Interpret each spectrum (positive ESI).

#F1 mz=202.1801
# TALL [>30%]
170.1540 [C10H20NO+ (CH4O lost)] 184.1697 [C11H22NO+ (H2O lost)] 202.1800 [C11H24NO2+ (precursor)]
# MEDIUM [5-30%]
46.9607 112.1121 [C7H14N+ (C4H10O2 lost)] 145.1283 177.9551 200.0622
Interpretation: Ion C11H24NO2+, likely [M+H]+ of C11H23NO2; structure open. Confidence 0.96. Retention time: 28.1 min. CE 21.
Possible structures for C11H23NO2 [M+H]+ (probability): 11-aminoundecanoicacid, NCCCCCCCCCCC(=O)O 11%; not listed 89%

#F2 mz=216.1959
# TALL [>30%]
184.1692 [C11H22NO+ (CH4O lost)] 198.1849 [C12H24NO+ (H2O lost)] 216.1954 [C12H26NO2+ (precursor)]
# MEDIUM [5-30%]
58.9131 107.0170 155.0702
Interpretation: Ion C12H26NO2+, likely [M+H]+ of C12H25NO2; structure open. Confidence 0.85. Retention time: 28.1 min. CE 21.

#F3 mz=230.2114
# TALL [>30%]
198.1854 [C12H24NO+ (CH4O lost)] 212.2010 [C13H26NO+ (H2O lost)] 230.2110 [C13H28NO2+ (precursor)]
# MEDIUM [5-30%]
68.9540 140.1435 [C9H18N+ (C4H10O2 lost)] 147.1059 153.8264
Interpretation: Ion C13H28NO2+, likely [M+H]+ of C13H27NO2; structure open. Confidence 0.88. Retention time: 28.1 min. CE 21.

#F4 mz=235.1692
# TALL [>30%]
235.1691 [C15H23O2+ (precursor)]
# SHORT [<5%]
57.0697 [C4H9+] 91.8796 110.1223 147.9104 179.1063 [C11H15O2+ (C4H8 lost)]
Interpretation: The ion is C15H23O2+. Confidence 0.95. Retention time: 28.1 min. CE 21.
Possible structures for C15H22O2 [M+H]+ (probability): 3,5-Di-tert-butylsalicylaldehyde, CC(C)(C)c1cc(C=O)c(O)c(C(C)(C)C)c1 26%; 3,5-Ditert-butyl-4-hydroxybenzaldehyde, CC(C)(C)c1cc(C=O)cc(C(C)(C)C)c1O 6%; butan-2-yl 4-tert-butylbenzoate, CCC(C)OC(=O)c1ccc(C(C)(C)C)cc1 3%; not listed 65%

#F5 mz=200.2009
# TALL [>30%]
140.1433 [C9H18N+ (C3H8O lost)] 200.2009 [C12H26NO+ (precursor)]
# SHORT [<5%]
58.0291 [C2H4NO+] 74.0965 [C4H12N+] 75.0997
Interpretation: The ion is C12H26NO+. Confidence 1.00. Retention time: 28.2 min. CE 21.

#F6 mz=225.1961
# TALL [>30%]
225.1961 [C13H25N2O+ (precursor)]
# MEDIUM [5-30%]
100.1122 [C6H14N+ (*NC1CCCCC1)] 102.1277 [C6H16N+]
# SHORT [<5%]
143.1181 [C7H15N2O+ (*NC(=O)NC1CCCCC1)]
Interpretation: Best structure, with high confidence: Dicyclohexylurea, O=C(NC1CCCCC1)NC1CCCCC1 (C13H24N2O, [M+H]+). Class: Organic carbonic acids and derivatives. Confidence 0.92. Retention time: 28.2 min. CE 21.
Possible structures for C13H24N2O [M+H]+ (probability): Dicyclohexylurea, O=C(NC1CCCCC1)NC1CCCCC1 92%; not listed 8%

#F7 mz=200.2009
# TALL [>30%]
140.1434 [C9H18N+ (C3H8O lost)] 200.2010 [C12H26NO+ (precursor)]
# SHORT [<5%]
72.0575 74.0964 [C4H12N+] 75.9540 79.9793 150.1815 183.1088
Interpretation: The ion is C12H26NO+. Confidence 0.96. Retention time: 28.3 min. CE 21.

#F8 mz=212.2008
# TALL [>30%]
212.2008 [C13H26NO+ (precursor)]
# MEDIUM [5-30%]
140.1433 [C9H18N+ (C4H8O lost)] 152.1432 [C10H18N+ (C3H8O lost)] 154.1592 [C10H20N+ (C3H6O lost)]
# SHORT [<5%]
55.9140 58.0652 [C3H8N+] 65.9484 152.0737
Interpretation: The ion is C13H26NO+. Confidence 0.98. Retention time: 28.3 min. CE 21.

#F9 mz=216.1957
# TALL [>30%]
184.1698 [C11H22NO+ (CH4O lost)] 198.1852 [C12H24NO+ (H2O lost)] 216.1954 [C12H26NO2+ (precursor)]
# MEDIUM [5-30%]
64.0631 195.1905
Interpretation: The ion is C12H26NO2+. Confidence 0.99. Retention time: 28.4 min. CE 21.

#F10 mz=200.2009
# TALL [>30%]
200.2008 [C12H26NO+ (precursor)]
# MEDIUM [5-30%]
140.1433 [C9H18N+ (C3H8O lost)]
# SHORT [<5%]
62.9850 74.0964 [C4H12N+] 74.9713 110.0419
Interpretation: The ion is C12H26NO+. Confidence 0.98. Retention time: 28.5 min. CE 21.

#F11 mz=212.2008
# TALL [>30%]
212.2008 [C13H26NO+ (precursor)]
# MEDIUM [5-30%]
72.0808 [C4H10N+] 140.1434 [C9H18N+ (C4H8O lost)] 154.1591 [C10H20N+ (C3H6O lost)] 202.0777
# SHORT [<5%]
56.0633 111.9392
Interpretation: The ion is C13H26NO+. Confidence 0.98. Retention time: 28.5 min. CE 21.

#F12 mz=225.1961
# TALL [>30%]
225.1962 [C13H25N2O+ (precursor)]
# SHORT [<5%]
56.0181 57.0727 83.0310 100.1120 [C6H14N+] 102.1278 [C6H16N+]
Interpretation: The ion is C13H25N2O+. Confidence 0.92. Retention time: 28.6 min. CE 21.
Possible structures for C13H24N2O [M+H]+ (probability): Dicyclohexylurea, O=C(NC1CCCCC1)NC1CCCCC1 36%; not listed 64%

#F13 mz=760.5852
# TALL [>30%]
149.0448 [C5H9O5+] 184.0735 [C5H15NO4P+] 221.0852 281.0517 299.0615 301.0582 341.0168 343.0161 355.0701 356.0695 357.0676 359.0300 360.0315 368.6869 415.0360 417.0338 429.0898 430.0893 503.1075 505.1047 547.5312 760.5881 [C42H83NO8P+ (precursor)]
Interpretation: [M+H]+ of PC 34:1, C42H82NO8P (rule-based lipid annotation). Retention time: 28.7 min. CE 21.

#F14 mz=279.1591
# TALL [>30%]
149.0233 [C8H5O3+] 167.0340 [C8H7O4+]
# MEDIUM [5-30%]
57.0700 [C4H9+] 80.9479 162.8978 279.1586 [C16H23O4+ (precursor)]
Interpretation: The ion is C16H23O4+. Confidence 0.99. Retention time: 29.0 min. CE 21.
Possible structures for C16H22O4 [M+H]+ (probability): O=C1CCC2(CC1)OOC1(O2)C2CC3CC(C2)CC1C3 14%; Octyl hydrogen phthalate, CCCCCCCCOC(=O)c1ccccc1C(=O)O 7%; Diisobutyl phthalate, CC(C)COC(=O)c1ccccc1C(=O)OCC(C)C 5%; not listed 74%

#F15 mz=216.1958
# TALL [>30%]
98.0711 125.0211 184.1697 [C11H22NO+ (CH4O lost)] 198.1850 [C12H24NO+ (H2O lost)] 216.1957 [C12H26NO2+ (precursor)]
# MEDIUM [5-30%]
89.8986
Interpretation: The ion is C12H26NO2+. Confidence 0.98. Retention time: 29.0 min. CE 21.

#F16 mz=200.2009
# TALL [>30%]
200.2009 [C12H26NO+ (precursor)]
# MEDIUM [5-30%]
140.1434 [C9H18N+ (C3H8O lost)]
# SHORT [<5%]
50.0014 74.0965 [C4H12N+] 80.0806 152.8480 169.1565
Interpretation: The ion is C12H26NO+. Confidence 0.97. Retention time: 29.1 min. CE 21.

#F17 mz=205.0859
# TALL [>30%]
57.0699 [C4H9+] 147.1069 149.0233 [C8H5O3+ (C4H8 lost)]
Interpretation: The ion is C12H13O3+. Confidence 1.00. Retention time: 29.2 min. CE 21.
Possible structures for C12H14O4 [M+H-H2O]+ (probability): Monobutyl phthalate, CCCCOC(=O)c1ccccc1C(=O)O 30%; not listed 70%

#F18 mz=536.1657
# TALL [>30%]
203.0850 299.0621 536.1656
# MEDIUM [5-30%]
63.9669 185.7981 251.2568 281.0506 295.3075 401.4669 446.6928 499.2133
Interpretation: Unknown. Retention time: 29.2 min. CE 21.

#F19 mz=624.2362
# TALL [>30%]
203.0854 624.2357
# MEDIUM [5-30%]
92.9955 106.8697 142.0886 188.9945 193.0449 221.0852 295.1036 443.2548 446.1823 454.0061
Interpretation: Unknown. Retention time: 29.4 min. CE 21.

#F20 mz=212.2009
# TALL [>30%]
212.2009 [C13H26NO+ (precursor)]
# MEDIUM [5-30%]
112.1116 [C7H14N+] 126.1279 [C8H16N+ (C5H10O lost)] 140.1431 [C9H18N+ (C4H8O lost)] 154.1582 [C10H20N+ (C3H6O lost)] 202.0777 203.0850
# SHORT [<5%]
49.9483 198.9519
Interpretation: The ion is C13H26NO+. Confidence 0.99. Retention time: 29.5 min. CE 21.

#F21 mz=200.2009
# TALL [>30%]
200.2009 [C12H26NO+ (precursor)]
# MEDIUM [5-30%]
140.1433 [C9H18N+ (C3H8O lost)]
# SHORT [<5%]
50.0716 56.9529 74.0965 [C4H12N+] 152.9741
Interpretation: The ion is C12H26NO+. Confidence 0.98. Retention time: 29.6 min. CE 21.

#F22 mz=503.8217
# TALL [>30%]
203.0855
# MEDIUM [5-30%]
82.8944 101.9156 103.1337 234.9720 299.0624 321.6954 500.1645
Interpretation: No annotation. Retention time: 29.6 min. CE 21.

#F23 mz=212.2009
# TALL [>30%]
212.2009 [C13H26NO+ (precursor)]
# MEDIUM [5-30%]
140.1432 [C9H18N+ (C4H8O lost)] 154.1591 [C10H20N+ (C3H6O lost)]
# SHORT [<5%]
72.0808 [C4H10N+] 83.9668 136.9059 179.9026
Interpretation: The ion is C13H26NO+. Confidence 1.00. Retention time: 29.7 min. CE 21.

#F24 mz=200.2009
# TALL [>30%]
140.1433 [C9H18N+ (C3H8O lost)] 200.2008 [C12H26NO+ (precursor)]
# MEDIUM [5-30%]
158.9742
# SHORT [<5%]
48.9013 83.0782 140.9640 156.0105 159.9454 173.9978 177.9565
Interpretation: Ion C12H26NO+, likely [M+H]+ of C12H25NO; structure open. Confidence 0.96. Retention time: 29.7 min. CE 21.

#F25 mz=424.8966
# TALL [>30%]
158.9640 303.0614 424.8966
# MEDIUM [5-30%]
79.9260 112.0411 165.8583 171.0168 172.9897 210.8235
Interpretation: No confident match or formula. Retention time: 29.9 min. CE 21.

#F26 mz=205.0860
# TALL [>30%]
149.0232 [C8H5O3+ (C4H8 lost)]
# MEDIUM [5-30%]
59.8903 151.0277
Interpretation: The ion is C12H13O3+. Confidence 0.92. Retention time: 29.9 min. CE 21.
Possible structures for C12H14O4 [M+H-H2O]+ (probability): Monobutyl phthalate, CCCCOC(=O)c1ccccc1C(=O)O 11%; not listed 89%

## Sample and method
Organism: Homo sapiens; human cytomegalovirus
Instrument: Thermo Orbitrap Exploris 240
Treatment: HCMV infection with vehicle (water)
Time: 72 hours post infection
Method: positive mode, reversed phase C18
Material: cultured primary fibroblast cells
Strain: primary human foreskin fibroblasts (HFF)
Sample metadata: dna synthesis inhibtor: H20 Time
Project: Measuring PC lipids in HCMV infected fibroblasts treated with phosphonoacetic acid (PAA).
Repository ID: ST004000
